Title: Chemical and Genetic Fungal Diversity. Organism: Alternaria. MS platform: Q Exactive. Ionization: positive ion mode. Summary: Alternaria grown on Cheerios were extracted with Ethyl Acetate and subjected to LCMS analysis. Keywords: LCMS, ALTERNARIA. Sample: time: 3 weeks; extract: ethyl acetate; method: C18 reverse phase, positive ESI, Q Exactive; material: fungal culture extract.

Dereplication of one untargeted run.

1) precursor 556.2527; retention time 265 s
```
ion at 556.2527, 999 [C29H35N5NaO5+ (precursor)]
ion at 528.2585, 145 [C28H35N5NaO4+ loss of CO]
ion at 529.2610, 28
ion at 538.2424, 23 [C29H33N5NaO4+ loss of H2O]
ion at 423.1630, 17 [C20H24N4NaO5+]
ion at 484.2337, 11
ion at 471.2364, 10 [C26H32N4NaO3+ loss of C3H3NO2]
ion at 485.2178, 8
ion at 395.1665, 7
ion at 367.1762, 6 [C20H23N4O3+]
ion at 177.0886, 6 [C9H14NaO2+]
ion at 320.1381, 5
ion at 355.1742, 5
ion at 539.2442, 5
ion at 284.1369, 5
```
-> Ion C29H35N5NaO5+, likely [M+Na]+ of C29H35N5O5; structure open.

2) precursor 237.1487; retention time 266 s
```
ion at 237.1487, 999 [C14H21O3+ (precursor)]
ion at 191.1431, 125 [C13H19O+ loss of CH2O2]
ion at 219.1380, 98 [C14H19O2+ loss of H2O]
ion at 177.1274, 54 [C12H17O+ loss of C2H4O2]
ion at 173.1325, 41 [C13H17+ loss of CH2O2 + H2O]
ion at 207.0977, 32
ion at 123.0804, 31 [C8H11O+]
ion at 149.0962, 28 [C10H13O+ loss of C4H8O2]
ion at 57.0702, 23 [C4H9+]
ion at 208.1062, 21
ion at 189.1273, 21 [C13H17O+ loss of CH4O2]
ion at 179.1066, 18 [C11H15O2+ loss of C3H6O]
ion at 163.1117, 18 [C11H15O+ loss of C3H6O2]
ion at 121.1012, 17 [C9H13+]
ion at 107.0855, 16 [C8H11+]
ion at 163.0753, 16 [C10H11O2+ loss of C4H10O]
ion at 201.1274, 16 [C14H17O+ loss of 2 H2O]
ion at 159.1170, 15 [C12H15+ loss of C2H6O3]
```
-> Ion C14H21O3+, likely [M+H]+ of C14H20O3; structure open.

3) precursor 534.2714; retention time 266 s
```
ion at 134.0965, 999 [C9H12N+]
ion at 70.0652, 909 [C4H8N+]
ion at 302.1499, 653 [C16H20N3O3+]
ion at 217.1337, 623 [C13H17N2O+]
ion at 219.1129, 413 [C12H15N2O2+]
ion at 534.2705, 384 [C29H36N5O5+ (precursor)]
ion at 245.1285, 352 [C14H17N2O2+]
ion at 233.1288, 215 [C13H17N2O2+]
ion at 191.1180, 196 [C11H15N2O+]
ion at 205.1337, 149 [C12H17N2O+]
ion at 463.2347, 148 [C26H31N4O4+ loss of C3H5NO]
ion at 298.1550, 115 [C17H20N3O2+]
ion at 373.1869, 105 [C19H25N4O4+]
ion at 120.0808, 101 [C8H10N+]
ion at 290.1499, 84 [C15H20N3O3+]
ion at 366.1814, 75 [C21H24N3O3+]
ion at 516.2610, 66 [C29H34N5O4+ loss of H2O]
ion at 303.1540, 51
```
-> Ion C29H36N5O5+, likely [M+H]+ of C29H35N5O5; structure open. Class: Carboxylic acids and derivatives.
Ranked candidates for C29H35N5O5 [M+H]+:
CC1NC(=O)C(Cc2ccccc2)N(C)C(=O)CNC(=O)C(Cc2ccccc2)NC(=O)C2CCCN2C1=O (in silico), p=0.20
not listed, p=0.80

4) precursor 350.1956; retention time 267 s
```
ion at 216.1020, 999 [C13H14NO2+]
ion at 332.1858, 544 [C19H26NO4+ loss of H2O]
ion at 300.1595, 416 [C18H22NO3+ loss of CH6O2]
ion at 350.1996, 415 [C19H28NO5+ (precursor)]
ion at 188.1069, 276 [C12H14NO+]
ion at 217.1054, 87
ion at 163.0726, 54
ion at 254.1541, 53 [C17H20NO+ loss of C2H8O4]
ion at 176.1072, 52 [C11H14NO+]
ion at 333.1923, 52
ion at 139.0388, 51 [C7H7O3+]
ion at 272.1646, 50 [C17H22NO2+ loss of C2H6O3]
ion at 301.1632, 50
ion at 331.1885, 48
ion at 83.0490, 47 [C5H7O+]
ion at 190.1228, 46 [C12H16NO+]
ion at 204.1014, 42 [C12H14NO2+]
ion at 314.1393, 40
```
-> Best ion formula, uncertain: C19H28NO5+.

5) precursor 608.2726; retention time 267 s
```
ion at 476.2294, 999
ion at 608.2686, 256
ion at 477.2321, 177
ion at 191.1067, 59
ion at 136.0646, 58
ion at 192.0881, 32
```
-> Unassigned.

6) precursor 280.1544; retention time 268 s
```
ion at 115.0754, 999 [C6H11O2+]
ion at 164.0706, 888 [C9H10NO2+]
ion at 59.0494, 818 [C3H7O+]
ion at 262.1439, 381 [C15H20NO3+ loss of H2O]
ion at 248.1282, 252 [C14H18NO3+ loss of CH4O]
ion at 161.0809, 215 [C7H13O4+]
ion at 55.0546, 92 [C4H7+]
ion at 136.0758, 78 [C8H10NO+]
ion at 280.1544, 54 [C15H22NO4+ (precursor)]
ion at 120.0808, 49 [C8H10N+]
ion at 165.0742, 38
ion at 178.0863, 37
ion at 263.1477, 37
ion at 143.0704, 36
ion at 116.0787, 34
```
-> Composition C15H22NO4+; not identified further.

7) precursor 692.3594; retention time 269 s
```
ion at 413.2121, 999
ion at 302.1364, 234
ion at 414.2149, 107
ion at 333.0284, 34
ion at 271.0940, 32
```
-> Unknown.

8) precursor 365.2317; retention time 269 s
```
ion at 329.2111, 999 [C21H29O3+ loss of 2 H2O]
ion at 347.2215, 648 [C21H31O4+ loss of H2O]
ion at 189.1639, 573 [C14H21+]
ion at 123.0441, 314 [C7H7O2+]
ion at 311.2003, 289 [C21H27O2+ loss of 3 H2O]
ion at 141.0547, 289 [C7H9O3+]
ion at 121.1012, 255 [C9H13+]
ion at 109.1012, 247 [C8H13+]
ion at 147.1169, 214 [C11H15+]
ion at 119.0856, 210 [C9H11+]
ion at 221.1172, 205 [C13H17O3+]
ion at 95.0492, 195 [C6H7O+]
ion at 187.1482, 190 [C14H19+]
ion at 330.2144, 156
ion at 145.1012, 137 [C11H13+]
ion at 243.1381, 132
ion at 133.1012, 120 [C10H13+]
ion at 249.1484, 107 [C15H21O3+]
```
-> Composition C21H33O5+; not identified further.

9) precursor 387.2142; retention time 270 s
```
ion at 387.2141, 999 [C21H32NaO5+ (precursor)]
ion at 247.1670, 641 [C14H24NaO2+]
ion at 248.1704, 61
ion at 163.0366, 24
```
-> Ion C21H32NaO5+, likely [M+Na]+ of C21H32O5; structure open.
Ranked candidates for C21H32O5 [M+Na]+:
Talarolutin B, CC1CC(=O)C2=C(O1)OC1(C)CCC3C(C)(C)C(O)CC(O)C3(C)C1C2, p=0.22
Tricycloalternarene 6a, CC(CCC(O)C(C)(C)O)C1=CCC2(C)OC3=C(CC12)C(=O)CCC3O, p=0.11
Tricycloalternarene E, CC(CO)CCCC(C)C1=CCC2(C)OC3=C(CC12O)C(=O)C(O)CC3, p=0.11
Tricycloalternarene 6b, CC(CCC(O)C(C)(C)O)C1=CCC2(C)OC3=C(CC12)C(=O)C(O)CC3, p=0.08
not listed, p=0.48

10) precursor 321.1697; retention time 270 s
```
ion at 321.1695, 999 [C18H25O5+ (precursor)]
ion at 163.1118, 713 [C11H15O+]
ion at 303.1590, 673 [C18H23O4+ loss of H2O]
ion at 285.1486, 585 [C18H21O3+ loss of 2 H2O]
ion at 181.1224, 432 [C11H17O2+]
ion at 267.1381, 430 [C18H19O2+ loss of 3 H2O]
ion at 123.0441, 366 [C7H7O2+]
ion at 257.1537, 249 [C17H21O2+ loss of CH2O2 + H2O]
ion at 121.1012, 229 [C9H13+]
ion at 141.0547, 205 [C7H9O3+]
ion at 161.0962, 198 [C11H13O+]
ion at 145.1012, 193 [C11H13+]
ion at 239.1431, 177 [C17H19O+ loss of CH6O4]
ion at 95.0492, 164 [C6H7O+]
ion at 175.1118, 156 [C12H15O+]
ion at 243.1379, 123 [C16H19O2+ loss of C2H6O3]
ion at 225.1275, 123 [C16H17O+ loss of C2H8O4]
ion at 249.1278, 119 [C18H17O+ loss of H8O4]
```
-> Ion C18H25O5+, likely [M+H]+ of C18H24O5; structure open.
Ranked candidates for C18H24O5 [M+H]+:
CC12CCC3C(CCC4(O)C(O)C(=O)C=CC34O)C1CCC2=O, p=0.04
Tricycloalternarene L, CC(CCC(=O)O)C1=CCC2(C)OC3=C(CC12)C(=O)CCC3O, p=0.03
Tricycloalternarene a, CC(CCC(=O)O)C1=CCC2(C)OC3=C(CC12)C(=O)C(O)CC3, p=0.03
not listed, p=0.90

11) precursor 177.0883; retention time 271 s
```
ion at 177.0884, 999 [C7H9N6+ (precursor)]
ion at 69.0448, 155 [C3H5N2+]
ion at 96.0557, 118 [C4H6N3+ loss of C3H3N3]
ion at 123.0666, 37 [C5H7N4+ loss of C2H2N2]
ion at 148.0618, 24 [C6H6N5+ loss of CH3N]
ion at 119.0492, 22
ion at 82.0400, 19 [C3H4N3+ loss of C4H5N3]
ion at 150.0776, 18 [C6H8N5+ loss of HCN]
ion at 121.0647, 17
ion at 55.0294, 14 [C2H3N2+]
ion at 136.0618, 14 [C5H6N5+ loss of C2H3N]
ion at 84.0557, 11 [C3H6N3+ loss of C4H3N3]
ion at 94.0400, 11 [C4H4N3+ loss of C3H5N3]
ion at 160.0756, 10
ion at 91.0542, 10
ion at 58.0654, 9
ion at 121.0511, 9 [C5H5N4+ loss of C2H4N2]
ion at 93.0700, 9
```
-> Composition C7H9N6+; not identified further. May be an in-source fragment.

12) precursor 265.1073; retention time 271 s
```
ion at 139.0391, 999 [C7H7O3+]
ion at 265.1071, 892 [C14H17O5+ (precursor)]
ion at 203.1068, 875 [C13H15O2+ loss of CH2O3]
ion at 247.0965, 421 [C14H15O4+ loss of H2O]
ion at 83.0492, 231 [C5H7O+]
ion at 191.1068, 114 [C12H15O2+ loss of C2H2O3]
ion at 219.1015, 105 [C13H15O3+ loss of CH2O2]
ion at 135.0441, 88 [C8H7O2+]
ion at 159.0804, 70 [C11H11O+]
ion at 204.1103, 67
ion at 188.0833, 64
ion at 177.0910, 61 [C11H13O2+ loss of C3H4O3]
ion at 131.0856, 55 [C10H11+]
ion at 245.0993, 48
ion at 168.0781, 46
ion at 163.1116, 45 [C11H15O+]
ion at 205.1224, 42
ion at 143.0856, 40
```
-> Composition C14H17O5+; not identified further.
